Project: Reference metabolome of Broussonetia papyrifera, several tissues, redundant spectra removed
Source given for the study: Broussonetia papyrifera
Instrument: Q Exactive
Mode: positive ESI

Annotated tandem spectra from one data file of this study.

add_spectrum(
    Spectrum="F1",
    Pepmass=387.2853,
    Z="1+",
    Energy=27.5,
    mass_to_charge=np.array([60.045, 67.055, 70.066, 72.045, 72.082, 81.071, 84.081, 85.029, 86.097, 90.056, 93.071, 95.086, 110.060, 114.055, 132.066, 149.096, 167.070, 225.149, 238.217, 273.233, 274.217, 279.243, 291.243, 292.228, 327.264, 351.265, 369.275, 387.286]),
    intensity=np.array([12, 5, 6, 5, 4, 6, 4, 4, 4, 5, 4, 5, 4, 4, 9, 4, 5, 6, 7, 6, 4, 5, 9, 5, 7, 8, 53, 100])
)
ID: C20H39N2O5+; most likely C20H38N2O5 as [M+H]+. No structure assigned.
Assigned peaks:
  387.286: C20H39N2O5+ (precursor)
  369.275: C20H37N2O4+
  351.265: C20H35N2O3+
  327.264: C18H35N2O3+
  292.228: C18H30NO2+
  291.243: C18H31N2O+
  274.217: C18H28NO+
  273.233: C18H29N2+
  238.217: C15H28NO+
  225.149: C13H21O3+
  167.070: C9H11O3+
  149.096: C10H13O+
  132.066: C5H10NO3+
  114.055: C5H8NO2+
  110.060: C6H8NO+
  95.086: C7H11+
  93.071: C7H9+
  90.056: C3H8NO2+
  86.097: C5H12N+
  85.029: C4H5O2+
  84.081: C5H10N+
  81.071: C6H9+
  72.082: C4H10N+
  72.045: C3H6NO+
  70.066: C4H8N+
  67.055: C5H7+
  60.045: C2H6NO+

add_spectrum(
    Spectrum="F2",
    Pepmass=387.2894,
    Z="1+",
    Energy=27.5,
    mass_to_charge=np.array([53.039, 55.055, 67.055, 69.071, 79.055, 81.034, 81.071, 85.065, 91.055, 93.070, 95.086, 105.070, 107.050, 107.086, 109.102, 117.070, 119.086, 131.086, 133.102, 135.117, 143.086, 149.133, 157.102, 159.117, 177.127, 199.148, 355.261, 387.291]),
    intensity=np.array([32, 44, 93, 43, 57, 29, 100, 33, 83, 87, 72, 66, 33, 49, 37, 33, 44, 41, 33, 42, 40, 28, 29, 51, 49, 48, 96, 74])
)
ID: Composition C25H39O3+; not identified further.
Assigned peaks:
  387.291: C25H39O3+ (precursor)
  199.148: C15H19+
  177.127: C12H17O+
  159.117: C12H15+
  157.102: C12H13+
  149.133: C11H17+
  143.086: C11H11+
  135.117: C10H15+
  133.102: C10H13+
  131.086: C10H11+
  119.086: C9H11+
  117.070: C9H9+
  109.102: C8H13+
  107.086: C8H11+
  107.050: C7H7O+
  105.070: C8H9+
  95.086: C7H11+
  93.070: C7H9+
  91.055: C7H7+
  85.065: C5H9O+
  81.071: C6H9+
  81.034: C5H5O+
  79.055: C6H7+
  69.071: C5H9+
  67.055: C5H7+
  55.055: C4H7+
  53.039: C4H5+

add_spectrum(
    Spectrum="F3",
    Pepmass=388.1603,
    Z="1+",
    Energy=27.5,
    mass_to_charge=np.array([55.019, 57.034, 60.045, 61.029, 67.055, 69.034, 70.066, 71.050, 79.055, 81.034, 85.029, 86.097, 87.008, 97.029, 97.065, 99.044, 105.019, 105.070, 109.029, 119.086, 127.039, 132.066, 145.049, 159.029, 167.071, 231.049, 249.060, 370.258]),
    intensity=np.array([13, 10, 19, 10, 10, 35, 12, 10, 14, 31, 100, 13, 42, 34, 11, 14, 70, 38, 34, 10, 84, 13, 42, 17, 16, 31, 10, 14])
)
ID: C17H26NO9+; most likely C17H22O9 as [M+NH4]+. No structure assigned. Likely class: Organooxygen compounds.
Assigned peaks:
  167.071: C9H11O3+
  159.029: C6H7O5+
  145.049: C6H9O4+
  127.039: C6H7O3+
  119.086: C9H11+
  109.029: C6H5O2+
  105.070: C8H9+
  105.019: C3H5O4+
  99.044: C5H7O2+
  97.065: C6H9O+
  97.029: C5H5O2+
  87.008: C3H3O3+
  85.029: C4H5O2+
  81.034: C5H5O+
  79.055: C6H7+
  71.050: C4H7O+
  69.034: C4H5O+
  67.055: C5H7+
  61.029: C2H5O2+
  57.034: C3H5O+
  55.019: C3H3O+
Chance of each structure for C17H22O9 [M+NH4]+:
  O=C(O)CC(=O)OCC1OC(OCCc2ccccc2)C(O)C(O)C1O (in silico), p=0.15
  other, p=0.85

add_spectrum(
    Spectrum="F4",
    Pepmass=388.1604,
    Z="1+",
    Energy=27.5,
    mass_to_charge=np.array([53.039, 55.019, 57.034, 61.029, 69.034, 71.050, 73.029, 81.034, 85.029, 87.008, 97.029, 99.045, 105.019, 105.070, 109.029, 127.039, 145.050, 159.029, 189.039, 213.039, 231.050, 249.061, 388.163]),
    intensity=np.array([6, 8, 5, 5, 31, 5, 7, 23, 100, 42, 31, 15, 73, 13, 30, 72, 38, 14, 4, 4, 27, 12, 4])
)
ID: C17H26NO9+; most likely C17H22O9 as [M+NH4]+. No structure assigned.
Assigned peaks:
  388.163: C17H26NO9+ (precursor)
  249.061: C9H13O8+
  231.050: C9H11O7+
  189.039: C7H9O6+
  159.029: C6H7O5+
  145.050: C6H9O4+
  127.039: C6H7O3+
  109.029: C6H5O2+
  105.070: C8H9+
  105.019: C3H5O4+
  99.045: C5H7O2+
  97.029: C5H5O2+
  87.008: C3H3O3+
  85.029: C4H5O2+
  81.034: C5H5O+
  73.029: C3H5O2+
  71.050: C4H7O+
  69.034: C4H5O+
  61.029: C2H5O2+
  57.034: C3H5O+
  55.019: C3H3O+
  53.039: C4H5+
Chance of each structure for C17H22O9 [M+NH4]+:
  O=C(O)CC(=O)OCC1OC(OCCc2ccccc2)C(O)C(O)C1O (in silico), p=0.15
  other, p=0.85

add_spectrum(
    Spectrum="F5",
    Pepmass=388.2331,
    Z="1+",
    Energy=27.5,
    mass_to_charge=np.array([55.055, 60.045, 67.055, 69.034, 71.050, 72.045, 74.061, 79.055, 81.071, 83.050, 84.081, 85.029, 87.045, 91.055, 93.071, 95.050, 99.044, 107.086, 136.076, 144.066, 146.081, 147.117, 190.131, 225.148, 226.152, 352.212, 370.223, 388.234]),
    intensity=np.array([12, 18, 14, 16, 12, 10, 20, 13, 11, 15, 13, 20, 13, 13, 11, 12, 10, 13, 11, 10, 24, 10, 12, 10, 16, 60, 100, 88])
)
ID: C19H34NO7+; most likely C19H33NO7 as [M+H]+. No structure assigned.
Assigned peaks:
  388.234: C19H34NO7+ (precursor)
  370.223: C19H32NO6+
  352.212: C19H30NO5+
  147.117: C11H15+
  146.081: C6H12NO3+
  144.066: C6H10NO3+
  136.076: C8H10NO+
  107.086: C8H11+
  99.044: C5H7O2+
  95.050: C6H7O+
  93.071: C7H9+
  91.055: C7H7+
  87.045: C4H7O2+
  85.029: C4H5O2+
  84.081: C5H10N+
  83.050: C5H7O+
  81.071: C6H9+
  79.055: C6H7+
  74.061: C3H8NO+
  72.045: C3H6NO+
  71.050: C4H7O+
  69.034: C4H5O+
  67.055: C5H7+
  60.045: C2H6NO+
  55.055: C4H7+
Chance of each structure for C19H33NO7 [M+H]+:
  O=C1CCCC(CCCCO)=C1CCC(O)C(O)C1NC(CO)C(O)C1O (in silico), p=0.19
  other, p=0.81
